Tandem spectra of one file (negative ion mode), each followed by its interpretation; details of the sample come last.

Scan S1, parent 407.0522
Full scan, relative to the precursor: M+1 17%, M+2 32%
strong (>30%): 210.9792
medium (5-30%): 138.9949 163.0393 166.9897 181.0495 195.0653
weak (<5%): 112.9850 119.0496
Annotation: Ion C19H16ClO8-, likely [M-H]- of C19H17ClO8; structure open. (p = 0.99). Observed at 98 s. Energy setting: 35.
Structure candidates for C19H17ClO8 [M-H]-, most likely first: Chloroatranorin, COC(=O)c1c(C)cc(OC(=O)c2c(C)c(Cl)c(O)c(C=O)c2O)c(C)c1O: 0.30; something else: 0.70
Fragment ions: 119.0496 = C8H7O-; 138.9949 = C7H4ClO-; 163.0393 = C9H7O3-; 166.9897 = C8H4ClO2-; 181.0495 = C9H9O4-; 195.0653 = C10H11O4-; 210.9792 = C9H4ClO4-

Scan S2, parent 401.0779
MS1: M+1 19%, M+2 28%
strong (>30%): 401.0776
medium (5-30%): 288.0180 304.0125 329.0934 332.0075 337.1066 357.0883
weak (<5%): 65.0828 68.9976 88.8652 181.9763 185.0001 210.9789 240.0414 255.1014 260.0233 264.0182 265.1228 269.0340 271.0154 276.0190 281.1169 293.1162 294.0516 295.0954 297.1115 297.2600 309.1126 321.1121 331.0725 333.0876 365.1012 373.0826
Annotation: Ion C21H18ClO6-, likely [M-H]- of C21H19ClO6; structure open. (p = 0.98). Observed at 101 s. Energy setting: 35.
Fragment ions: 68.9976 = C3HO2-; 185.0001 = C8H6ClO3-; 210.9789 = C9H4ClO4-; 240.0414 = C14H8O4-•; 255.1014 = C16H15O3-; 260.0233 = C14H9ClO3-•; 264.0182 = C13H9ClO4-•; 265.1228 = C18H17O2-; 271.0154 = C15H8ClO3-; 276.0190 = C14H9ClO4-•; 281.1169 = C18H17O3-; 288.0180 = C15H9ClO4-•; 293.1162 = C19H17O3-; 294.0516 = C17H10O5-•; 295.0954 = C18H15O4-; 297.1115 = C18H17O4-; 304.0125 = C15H9ClO5-•; 321.1121 = C20H17O4- (CHClO2 lost); 329.0934 = C19H18ClO3- (C2O3 lost); 331.0725 = C18H16ClO4- (C3H2O2 lost); 332.0075 = C16H9ClO6-•; 337.1066 = C20H17O5- (CHClO lost); 357.0883 = C20H18ClO4- (CO2 lost); 365.1012 = C21H17O6- (HCl lost); 373.0826 = C20H18ClO5- (CO lost); 401.0776 = C21H18ClO6- precursor

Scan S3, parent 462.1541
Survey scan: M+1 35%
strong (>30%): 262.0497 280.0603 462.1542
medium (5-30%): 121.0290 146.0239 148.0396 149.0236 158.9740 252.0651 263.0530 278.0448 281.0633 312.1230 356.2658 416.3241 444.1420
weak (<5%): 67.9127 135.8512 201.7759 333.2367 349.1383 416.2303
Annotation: Best ion formula, uncertain: C26H24NO7-. (p = 0.85). Observed at 104 s. Energy setting: 35.
Fragment ions: 121.0290 = C7H5O2-; 148.0396 = C8H6NO2-; 149.0236 = C8H5O3-; 252.0651 = C15H10NO3-; 280.0603 = C16H10NO4-; 312.1230 = C18H18NO4-; 444.1420 = C26H22NO6- (H2O lost); 462.1542 = C26H24NO7- precursor

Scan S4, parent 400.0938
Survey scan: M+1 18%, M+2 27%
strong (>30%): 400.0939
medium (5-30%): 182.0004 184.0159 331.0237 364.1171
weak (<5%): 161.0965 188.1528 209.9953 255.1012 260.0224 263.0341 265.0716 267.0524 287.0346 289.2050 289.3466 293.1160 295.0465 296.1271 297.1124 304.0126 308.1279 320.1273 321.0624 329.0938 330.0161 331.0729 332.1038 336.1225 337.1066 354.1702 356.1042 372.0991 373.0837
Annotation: Ion C21H19ClNO5-, likely [M-H]- of C21H20ClNO5; structure open. (p = 0.97). Observed at 114 s. Energy setting: 35.
Fragment ions: 161.0965 = C11H13O-; 182.0004 = C8H5ClNO2-; 184.0159 = C8H7ClNO2-; 209.9953 = C9H5ClNO3-; 255.1012 = C16H15O3-; 267.0524 = C15H9NO4-•; 287.0346 = C15H10ClNO3-•; 293.1160 = C19H17O3-; 295.0465 = C16H9NO5-•; 296.1271 = C18H18NO3-; 297.1124 = C18H17O4-; 308.1279 = C19H18NO3- (C2HClO2 lost); 320.1273 = C20H18NO3- (CHClO2 lost); 329.0938 = C19H18ClO3- (C2HNO2 lost); 330.0161 = C16H9ClNO5- (C5H10 lost); 331.0237 = C16H10ClNO5-•; 331.0729 = C18H16ClO4- (C3H3NO lost); 336.1225 = C20H18NO4- (CHClO lost); 337.1066 = C20H17O5- (CH2ClN lost); 356.1042 = C20H19ClNO3- (CO2 lost); 364.1171 = C21H18NO5- (HCl lost); 372.0991 = C20H19ClNO4- (CO lost); 373.0837 = C20H18ClO5- (HCN lost); 400.0939 = C21H19ClNO5- precursor

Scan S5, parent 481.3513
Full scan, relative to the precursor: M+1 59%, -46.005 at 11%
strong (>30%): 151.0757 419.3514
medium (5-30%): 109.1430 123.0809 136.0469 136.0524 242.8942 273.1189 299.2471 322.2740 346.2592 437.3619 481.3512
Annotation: The ion is C28H49O6-. (p = 0.95). Observed at 129 s. Energy setting: 35.
Fragment ions: 123.0809 = C8H11O-; 136.0524 = C8H8O2-•; 151.0757 = C9H11O2-; 419.3514 = C27H47O3- (CH2O3 lost); 437.3619 = C27H49O4- (CO2 lost); 481.3512 = C28H49O6- precursor

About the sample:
Species: Homo sapiens
Mass spectrometer: Obitrap ID-X Tribrid
Clinical group: deceased body donor
Time: 872 days post-mortem
Method: HILIC, negative ESI, metabolomics
Decomposition stage: Skeletonised
Material: tibial bone
Dataset: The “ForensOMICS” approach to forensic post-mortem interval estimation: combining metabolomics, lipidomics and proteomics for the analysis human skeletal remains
